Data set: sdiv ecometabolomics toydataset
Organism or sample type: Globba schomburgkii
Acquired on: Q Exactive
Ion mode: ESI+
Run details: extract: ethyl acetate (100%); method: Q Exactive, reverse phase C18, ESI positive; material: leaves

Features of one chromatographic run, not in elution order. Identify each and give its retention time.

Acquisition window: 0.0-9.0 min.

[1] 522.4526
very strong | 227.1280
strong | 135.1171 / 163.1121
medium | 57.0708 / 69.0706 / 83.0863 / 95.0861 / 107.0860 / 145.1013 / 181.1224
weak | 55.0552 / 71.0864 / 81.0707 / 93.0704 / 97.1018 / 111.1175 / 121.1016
The ion is C32H60NO4+. This ion alone may not settle the call. Confidence 0.91. RT = 452 s.
Peak assignments: 227.1280 C12H19O4+; 181.1224 C11H17O2+; 163.1121 C11H15O+; 145.1013 C11H13+; 135.1171 C10H15+; 107.0860 C8H11+; 95.0861 C7H11+; 83.0863 C6H11+; 69.0706 C5H9+; 57.0708 C4H9+

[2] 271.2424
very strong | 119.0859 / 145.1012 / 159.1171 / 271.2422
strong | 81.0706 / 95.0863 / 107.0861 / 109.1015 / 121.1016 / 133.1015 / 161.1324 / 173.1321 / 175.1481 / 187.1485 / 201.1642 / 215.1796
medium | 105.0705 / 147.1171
The ion is C20H31+. Confidence 1.00. RT = 440 s.
Peak assignments: 271.2422 C20H31+ precursor; 215.1796 C16H23+; 201.1642 C15H21+; 187.1485 C14H19+; 175.1481 C13H19+; 173.1321 C13H17+; 161.1324 C12H17+; 159.1171 C12H15+; 147.1171 C11H15+; 145.1012 C11H13+; 133.1015 C10H13+; 121.1016 C9H13+; 119.0859 C9H11+; 109.1015 C8H13+; 107.0861 C8H11+; 105.0705 C8H9+; 95.0863 C7H11+; 81.0706 C6H9+

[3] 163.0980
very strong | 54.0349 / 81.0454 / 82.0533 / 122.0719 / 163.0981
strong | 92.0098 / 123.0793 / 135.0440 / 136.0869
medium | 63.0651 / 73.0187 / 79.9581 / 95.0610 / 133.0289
The ion is C8H11N4+. Confidence 1.00. RT = 457 s.
Peak assignments: 163.0981 C8H11N4+ precursor; 136.0869 C7H10N3+; 123.0793 C6H9N3+•; 122.0719 C6H8N3+; 95.0610 C5H7N2+; 81.0454 C4H5N2+; 54.0349 C3H4N+

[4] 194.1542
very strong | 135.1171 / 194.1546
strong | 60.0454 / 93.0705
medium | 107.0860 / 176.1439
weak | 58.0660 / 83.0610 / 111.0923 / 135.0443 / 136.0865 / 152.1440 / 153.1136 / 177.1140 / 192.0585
Likely formula C12H19NO ([M+H]+, ion C12H20NO+). Confidence 0.85. RT = 494 s.
Ranked candidates for C12H19NO [M+H]+: N-(1-adamantyl)acetamide, CC(=O)NC12CC3CC(CC(C3)C1)C2, p=0.06; N-(4,7,7-trimethyl-3-bicyclo[4.1.0]hept-4-enyl)acetamide, CC(=O)NC1CC2C(C=C1C)C2(C)C, p=0.04; not listed, p=0.90
Peak assignments: 194.1546 C12H20NO+ precursor; 176.1439 C12H18N+; 135.1171 C10H15+; 107.0860 C8H11+; 93.0705 C7H9+; 60.0454 C2H6NO+

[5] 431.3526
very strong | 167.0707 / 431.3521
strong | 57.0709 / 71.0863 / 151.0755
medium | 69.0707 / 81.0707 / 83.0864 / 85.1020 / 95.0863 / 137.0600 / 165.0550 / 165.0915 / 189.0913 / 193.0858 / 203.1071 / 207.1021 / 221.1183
The ion is C28H47O3+. Likely class: Prenol lipids. Confidence 0.99. RT = 451 s.
Peak assignments: 431.3521 C28H47O3+ precursor; 221.1183 C13H17O3+; 207.1021 C12H15O3+; 203.1071 C13H15O2+; 193.0858 C11H13O3+; 189.0913 C12H13O2+; 167.0707 C9H11O3+; 165.0915 C10H13O2+; 165.0550 C9H9O3+; 151.0755 C9H11O2+; 137.0600 C8H9O2+; 95.0863 C7H11+; 85.1020 C6H13+; 83.0864 C6H11+; 81.0707 C6H9+; 71.0863 C5H11+; 69.0707 C5H9+; 57.0709 C4H9+

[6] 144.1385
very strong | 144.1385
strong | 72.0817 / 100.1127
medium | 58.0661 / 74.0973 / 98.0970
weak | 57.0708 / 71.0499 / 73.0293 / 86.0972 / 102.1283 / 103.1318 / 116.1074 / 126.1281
Likely formula C8H17NO ([M+H]+, ion C8H18NO+). Confidence 0.92. RT = 501 s.
Ranked candidates for C8H17NO [M+H]+: 3-(diethylamino)butan-2-one, CCN(CC)C(C)C(C)=O, p=0.26; not listed, p=0.74
Peak assignments: 144.1385 C8H18NO+ precursor; 126.1281 C8H16N+; 116.1074 C6H14NO+; 100.1127 C6H14N+; 98.0970 C6H12N+; 86.0972 C5H12N+; 74.0973 C4H12N+; 72.0817 C4H10N+; 58.0661 C3H8N+; 57.0708 C4H9+

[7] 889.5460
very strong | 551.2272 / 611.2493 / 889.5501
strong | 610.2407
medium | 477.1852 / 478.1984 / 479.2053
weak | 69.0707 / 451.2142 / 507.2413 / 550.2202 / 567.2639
Likely formula C54H72N4O7 ([M+H]+, ion C54H73N4O7+). Likely class: Tetrapyrroles and derivatives. Confidence 0.91. RT = 492 s.
Peak assignments: 889.5501 C54H73N4O7+ precursor; 611.2493 C34H35N4O7+; 610.2407 C34H34N4O7+•; 551.2272 C32H31N4O5+; 478.1984 C26H28N3O6+

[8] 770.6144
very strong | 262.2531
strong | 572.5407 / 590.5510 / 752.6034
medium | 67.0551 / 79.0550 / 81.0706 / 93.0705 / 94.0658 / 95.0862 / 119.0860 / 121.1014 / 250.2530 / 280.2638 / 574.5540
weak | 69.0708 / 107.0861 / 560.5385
[M+H]+ of HexCer 38:2;O3, C44H83NO9. Confidence 0.90. RT = 487 s.
Peak assignments: 752.6034 C44H82NO8+; 590.5510 C38H72NO3+; 574.5540 C38H72NO2+; 572.5407 C38H70NO2+; 280.2638 C18H34NO+; 262.2531 C18H32N+; 250.2530 C17H32N+; 121.1014 C9H13+; 119.0860 C9H11+; 95.0862 C7H11+; 94.0658 C6H8N+; 93.0705 C7H9+; 81.0706 C6H9+; 79.0550 C6H7+; 67.0551 C5H7+

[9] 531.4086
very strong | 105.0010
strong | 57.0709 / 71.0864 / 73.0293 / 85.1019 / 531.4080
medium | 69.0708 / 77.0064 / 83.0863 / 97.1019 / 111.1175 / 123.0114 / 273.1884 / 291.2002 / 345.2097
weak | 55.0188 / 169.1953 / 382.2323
Level 3: C30H58O5S | [M+H]+ | CCCCCCCCCCCCOC(=O)CCSCCC(=O)OCCCCCCC(O)CCCCC or isomer Chain isomers are possible. (Organic acids and derivatives / Carboxylic acids and derivatives). RT = 447 s.
Peak assignments: 531.4080 C30H59O5S+ precursor; 345.2097 C18H33O4S+; 291.2002 C15H31O3S+; 273.1884 C15H29O2S+; 169.1953 C12H25+; 123.0114 C3H7O3S+; 111.1175 C8H15+; 105.0010 C3H5O2S+; 97.1019 C7H13+; 85.1019 C6H13+; 83.0863 C6H11+; 77.0064 C2H5OS+; 73.0293 C3H5O2+; 71.0864 C5H11+

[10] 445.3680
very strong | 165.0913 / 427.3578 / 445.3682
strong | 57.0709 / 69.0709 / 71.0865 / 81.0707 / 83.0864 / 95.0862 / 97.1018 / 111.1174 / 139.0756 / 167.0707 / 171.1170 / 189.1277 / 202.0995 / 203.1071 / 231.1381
The ion is C29H49O3+. Likely class: Prenol lipids. Confidence 1.00. RT = 444 s.
Peak assignments: 445.3682 C29H49O3+ precursor; 427.3578 C29H47O2+; 231.1381 C15H19O2+; 203.1071 C13H15O2+; 202.0995 C13H14O2+•; 189.1277 C13H17O+; 171.1170 C13H15+; 167.0707 C9H11O3+; 165.0913 C10H13O2+; 139.0756 C8H11O2+; 111.1174 C8H15+; 97.1018 C7H13+; 95.0862 C7H11+; 83.0864 C6H11+; 81.0707 C6H9+; 71.0865 C5H11+; 69.0709 C5H9+; 57.0709 C4H9+

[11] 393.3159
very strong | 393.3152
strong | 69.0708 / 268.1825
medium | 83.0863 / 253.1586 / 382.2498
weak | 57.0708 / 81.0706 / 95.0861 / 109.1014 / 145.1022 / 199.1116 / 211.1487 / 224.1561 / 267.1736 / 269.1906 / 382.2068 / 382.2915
The ion is C28H41O+. Likely class: Steroids and steroid derivatives. Confidence 0.91. RT = 439 s.
Ranked candidates for C28H40O [M+H]+: CC(C)C(C)C=CC(C)C1CC=C2C3=C(CCC21C)C1(C)CCC(=O)C=C1CC3 (in silico), p=0.10; not listed, p=0.90
Peak assignments: 393.3152 C28H41O+ precursor; 269.1906 C19H25O+; 268.1825 C19H24O+•; 267.1736 C19H23O+; 253.1586 C18H21O+; 109.1014 C8H13+; 95.0861 C7H11+; 83.0863 C6H11+; 81.0706 C6H9+; 69.0708 C5H9+; 57.0708 C4H9+

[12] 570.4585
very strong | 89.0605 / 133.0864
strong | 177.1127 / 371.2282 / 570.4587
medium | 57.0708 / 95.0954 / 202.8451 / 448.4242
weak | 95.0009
Likely formula C29H60O9 ([M+NH4]+, ion C29H64NO9+). Likely class: Organooxygen compounds. Confidence 0.94. RT = 457 s.
Ranked candidates for C29H60O9 [M+NH4]+: CCCCCCCCCCCC(C)OCCOCCOCCOCCOCCOCCOCCOCCO, p=0.26; CCCCCCCCCCCCCOCCOCCOCCOCCOCCOCCOCCOCCO, p=0.14; CCCCCCCCCCC(CC)OCCOCCOCCOCCOCCOCCOCCOCCO (in silico), p=0.04; CCCCCCC(CCCCCC)OCCOCCOCCOCCOCCOCCOCCOCCO (in silico), p=0.03; not listed, p=0.53
Peak assignments: 570.4587 C29H64NO9+ precursor; 371.2282 C16H35O9+; 177.1127 C8H17O4+; 133.0864 C6H13O3+; 89.0605 C4H9O2+; 57.0708 C4H9+

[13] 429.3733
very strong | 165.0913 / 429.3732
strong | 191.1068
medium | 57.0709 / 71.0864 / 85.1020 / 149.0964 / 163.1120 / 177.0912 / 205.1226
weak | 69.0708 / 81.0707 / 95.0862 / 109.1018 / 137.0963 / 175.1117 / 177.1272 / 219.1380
The ion is C29H49O2+. Likely class: Prenol lipids. Confidence 0.99. RT = 443 s.
Ranked candidates: Cc1c(C)c2c(c(C)c1O)C=CC(C)(CCCC(C)CCCC(C)CCCC(C)C)O2 as [M+H]+, p=0.12; Tocopherylquinone, CC1=C(C)C(=O)C(CCC(C)(O)CCCC(C)CCCC(C)CCCC(C)C)=C(C)C1=O as [M+H-H2O]+, p=0.09; Cc1c(C)c2c(c(C)c1O)CCC(C)(CCCC(C)CCCC(C)CCCC(C)(C)O)O2 as [M+H-H2O]+, p=0.04; 13-hydroxy-alpha-tocopherol, Cc1c(C)c2c(c(C)c1O)CCC(C)(CCCC(C)CCCC(C)CCCC(C)CO)O2 as [M+H-H2O]+, p=0.03; not listed, p=0.72
Peak assignments: 429.3732 C29H49O2+ precursor; 205.1226 C13H17O2+; 191.1068 C12H15O2+; 177.0912 C11H13O2+; 165.0913 C10H13O2+; 163.1120 C11H15O+; 149.0964 C10H13O+; 85.1020 C6H13+; 71.0864 C5H11+; 57.0709 C4H9+

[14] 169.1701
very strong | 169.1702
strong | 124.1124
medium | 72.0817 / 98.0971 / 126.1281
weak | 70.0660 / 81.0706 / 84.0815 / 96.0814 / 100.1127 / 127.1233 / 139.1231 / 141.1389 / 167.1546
Likely formula C10H20N2 ([M+H]+, ion C10H21N2+). Confidence 0.89. RT = 503 s.
Peak assignments: 169.1702 C10H21N2+ precursor; 141.1389 C8H17N2+; 139.1231 C8H15N2+; 127.1233 C7H15N2+; 126.1281 C8H16N+; 124.1124 C8H14N+; 100.1127 C6H14N+; 98.0971 C6H12N+; 96.0814 C6H10N+; 84.0815 C5H10N+; 81.0706 C6H9+; 72.0817 C4H10N+; 70.0660 C4H8N+

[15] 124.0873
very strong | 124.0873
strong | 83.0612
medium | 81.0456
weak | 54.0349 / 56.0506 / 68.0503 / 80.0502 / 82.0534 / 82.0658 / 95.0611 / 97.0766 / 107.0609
The ion is C6H10N3+. Confidence 1.00. RT = 494 s.
Peak assignments: 124.0873 C6H10N3+ precursor; 107.0609 C6H7N2+; 97.0766 C5H9N2+; 95.0611 C5H7N2+; 83.0612 C4H7N2+; 81.0456 C4H5N2+; 80.0502 C5H6N+; 68.0503 C4H6N+; 56.0506 C3H6N+; 54.0349 C3H4N+

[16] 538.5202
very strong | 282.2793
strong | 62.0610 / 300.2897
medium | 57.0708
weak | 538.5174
Likely formula C34H67NO3 ([M+H]+, ion C34H68NO3+). Likely class: Fatty Acyls. Confidence 0.96. RT = 444 s.
Ranked candidates for C34H67NO3 [M+H]+: 2-(hexadecanoylamino)ethyl hexadecanoate, CCCCCCCCCCCCCCCC(=O)NCCOC(=O)CCCCCCCCCCCCCCC, p=0.28; N-hexadecanoyl-N-(2-hydroxyethyl)hexadecanamide, CCCCCCCCCCCCCCCC(=O)N(CCO)C(=O)CCCCCCCCCCCCCCC, p=0.18; 2-(2-heptylnonanoylamino)ethyl 2-hexyldecanoate, CCCCCCCCC(CCCCCC)C(=O)OCCNC(=O)C(CCCCCCC)CCCCCCC, p=0.04; not listed, p=0.50
Peak assignments: 538.5174 C34H68NO3+ precursor; 300.2897 C18H38NO2+; 282.2793 C18H36NO+; 62.0610 C2H8NO+; 57.0708 C4H9+

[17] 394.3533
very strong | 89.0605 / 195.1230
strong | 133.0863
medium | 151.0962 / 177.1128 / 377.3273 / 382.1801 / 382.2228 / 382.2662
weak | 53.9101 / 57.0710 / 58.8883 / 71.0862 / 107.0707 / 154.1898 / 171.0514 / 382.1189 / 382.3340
Likely formula C21H44O5 ([M+NH4]+, ion C21H48NO5+). Likely class: Organooxygen compounds. Confidence 0.96. RT = 445 s.
Ranked candidates for C21H44O5 [M+NH4]+: 2-[2-[2-(2-tridecoxyethoxy)ethoxy]ethoxy]ethanol, CCCCCCCCCCCCCOCCOCCOCCOCCO, p=0.13; 2-[2-[2-(2-tridecan-7-yloxyethoxy)ethoxy]ethoxy]ethanol, CCCCCCC(CCCCCC)OCCOCCOCCOCCO, p=0.06; CCCCCCCCCCCC(C)OCCOCCOCCOCCO (in silico), p=0.04; not listed, p=0.77
Peak assignments: 377.3273 C21H45O5+; 195.1230 C8H19O5+; 151.0962 C6H15O4+
